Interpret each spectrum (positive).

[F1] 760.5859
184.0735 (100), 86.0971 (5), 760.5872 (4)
phosphatidylcholine; PC 34:1; C42H82NO8P; [M+H]+. RT 12.1 min. CE 25.

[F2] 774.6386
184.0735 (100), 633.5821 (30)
Ion C44H89NO7P+, likely [M+H]+ of C44H88NO7P; structure open. Class: Glycerophospholipids. RT 12.1 min. CE 25.

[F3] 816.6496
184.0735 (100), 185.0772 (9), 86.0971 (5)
Ion C46H91NO8P+, likely [M+H]+ of C46H90NO8P; structure open. Class: Glycerophospholipids. RT 12.1 min. CE 25.

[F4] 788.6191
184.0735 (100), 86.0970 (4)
Fragments are those of a phosphatidylcholine. Mass fits PC 36:1, C44H86NO8P, as [M+H]+. RT 12.1 min. CE 25.

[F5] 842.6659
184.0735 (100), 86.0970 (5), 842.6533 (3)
Fragments are those of a phosphatidylcholine. Mass fits PC 40:2, C48H92NO8P, as [M+H]+. RT 12.1 min. CE 25.

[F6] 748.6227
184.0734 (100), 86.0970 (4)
Level 3: PC O-34:0 | C42H86NO7P | [M+H]+. RT 12.1 min. CE 25.

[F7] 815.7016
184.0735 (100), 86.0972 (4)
[M+H]+ of SM 42:1;O2, C47H95N2O6P. RT 12.2 min. CE 25.

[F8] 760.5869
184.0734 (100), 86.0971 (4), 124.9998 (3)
Level 3: PC 34:1 | C42H82NO8P | [M+H]+. Sum composition; the individual chains are not resolved. RT 12.2 min. CE 25.

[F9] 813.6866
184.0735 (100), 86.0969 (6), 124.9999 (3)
Level 3: SM 42:2;O2 | C47H93N2O6P | [M+H]+. RT 12.2 min. CE 25.

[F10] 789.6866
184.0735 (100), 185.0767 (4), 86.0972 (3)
[M+H]+ of SM 40:0;O2, C45H93N2O6P (rule-based lipid annotation). RT 12.2 min. CE 25.

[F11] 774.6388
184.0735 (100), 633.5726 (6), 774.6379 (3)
[M+H]+ of PC O-36:1, C44H88NO7P (rule-based lipid annotation). RT 12.2 min. CE 25.

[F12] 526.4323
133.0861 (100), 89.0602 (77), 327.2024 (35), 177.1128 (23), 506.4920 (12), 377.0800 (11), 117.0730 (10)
Ion C27H60NO8+, likely [M+NH4]+ of C27H56O8; structure open. Class: Organooxygen compounds. RT 12.2 min. CE 25.
Ranked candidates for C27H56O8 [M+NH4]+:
  CCCCCCCCCCCCCOCCOCCOCCOCCOCCOCCOCCO 19%
  CCCCCCCCCCCC(C)OCCOCCOCCOCCOCCOCCOCCO (in silico) 10%
  none of these 71%

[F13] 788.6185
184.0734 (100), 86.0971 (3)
[M+H]+ of PC 36:1, C44H86NO8P (rule-based lipid annotation). Sum composition; the individual chains are not resolved. RT 12.2 min. CE 25.

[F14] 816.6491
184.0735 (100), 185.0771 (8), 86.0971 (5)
Ion C46H91NO8P+, likely [M+H]+ of C46H90NO8P; structure open. Class: Glycerophospholipids. RT 12.3 min. CE 25.

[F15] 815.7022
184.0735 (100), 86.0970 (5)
Fragments are those of a sphingomyelin. Mass fits SM 42:1;O2, C47H95N2O6P, as [M+H]+. RT 12.3 min. CE 25.

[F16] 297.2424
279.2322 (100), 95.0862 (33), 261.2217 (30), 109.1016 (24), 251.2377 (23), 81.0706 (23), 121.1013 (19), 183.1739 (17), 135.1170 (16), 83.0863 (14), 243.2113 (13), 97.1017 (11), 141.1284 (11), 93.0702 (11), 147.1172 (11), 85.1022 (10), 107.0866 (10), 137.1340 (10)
The ion is C18H33O3+. RT 12.4 min. CE 25.

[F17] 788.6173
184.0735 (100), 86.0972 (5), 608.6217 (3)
Fragments are those of a phosphatidylcholine. Mass fits PC 36:1, C44H86NO8P, as [M+H]+. Sum composition; the individual chains are not resolved. RT 12.5 min. CE 25.

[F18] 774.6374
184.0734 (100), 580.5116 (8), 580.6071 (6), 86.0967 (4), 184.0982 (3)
[M+H]+ of PC O-36:1, C44H88NO7P (rule-based lipid annotation). Only the total of carbons and double bonds is known. RT 12.5 min. CE 25.

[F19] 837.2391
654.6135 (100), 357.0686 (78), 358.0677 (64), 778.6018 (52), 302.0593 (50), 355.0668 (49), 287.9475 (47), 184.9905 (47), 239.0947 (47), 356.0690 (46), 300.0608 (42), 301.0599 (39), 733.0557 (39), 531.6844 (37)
Unknown. RT 12.5 min. CE 25.

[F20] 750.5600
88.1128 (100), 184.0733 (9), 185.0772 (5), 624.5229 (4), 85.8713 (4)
Not annotated. RT 12.5 min. CE 25.

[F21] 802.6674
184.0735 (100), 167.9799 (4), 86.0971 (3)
ether phosphatidylcholine; PC O-38:1; C46H92NO7P; [M+H]+. RT 12.5 min. CE 25.

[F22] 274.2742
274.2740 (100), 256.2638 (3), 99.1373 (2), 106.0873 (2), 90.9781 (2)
The ion is C16H36NO2+. RT 12.5 min. CE 25.
Ranked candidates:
  Palmitic acid, CCCCCCCCCCCCCCCC(=O)O as [M+NH4]+ 30%
  Lauryldiethanolamine, CCCCCCCCCCCCN(CCO)CCO as [M+H]+ 7%
  none of these 63%

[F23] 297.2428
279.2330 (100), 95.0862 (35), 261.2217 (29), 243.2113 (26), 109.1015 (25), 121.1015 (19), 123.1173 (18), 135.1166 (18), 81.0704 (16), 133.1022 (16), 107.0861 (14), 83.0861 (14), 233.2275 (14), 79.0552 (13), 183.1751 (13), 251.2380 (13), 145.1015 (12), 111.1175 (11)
The ion is C18H33O3+. RT 12.6 min. CE 25.

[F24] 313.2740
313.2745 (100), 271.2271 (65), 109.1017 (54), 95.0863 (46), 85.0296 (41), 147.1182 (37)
The ion is C19H37O3+. RT 12.6 min. CE 25.

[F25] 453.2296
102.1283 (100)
Not annotated. RT 12.6 min. CE 25.

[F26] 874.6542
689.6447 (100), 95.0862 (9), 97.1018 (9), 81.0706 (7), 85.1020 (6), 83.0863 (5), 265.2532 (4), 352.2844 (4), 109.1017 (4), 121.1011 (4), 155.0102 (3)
Fragments are those of a phosphatidylserine. Mass fits PS 42:1, C48H92NO10P, as [M+H]+. Sum composition; the individual chains are not resolved. RT 12.7 min. CE 25.

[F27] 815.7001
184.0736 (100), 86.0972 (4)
[M+H]+ of SM 42:1;O2, C47H95N2O6P. RT 12.7 min. CE 25.

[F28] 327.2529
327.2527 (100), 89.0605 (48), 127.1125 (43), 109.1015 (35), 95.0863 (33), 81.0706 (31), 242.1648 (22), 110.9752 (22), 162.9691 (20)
The ion is C19H35O4+. RT 12.8 min. CE 25.

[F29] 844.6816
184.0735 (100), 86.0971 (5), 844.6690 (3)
Fragments are those of a phosphatidylcholine. Mass fits PC 40:1, C48H94NO8P, as [M+H]+. RT 12.8 min. CE 25.

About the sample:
Sample origin: Homo sapiens
MS platform: Thermo Q Exactive Orbitrap
Sample metadata: a blank or control run
Genotype: control shRNA (shNC)
Medium: DMEM with 10% fetal bovine serum
Strain: RCC4
Extract: methanol-chloroform lipid extraction
Method: positive ion mode
Material: renal cancer cells
Project: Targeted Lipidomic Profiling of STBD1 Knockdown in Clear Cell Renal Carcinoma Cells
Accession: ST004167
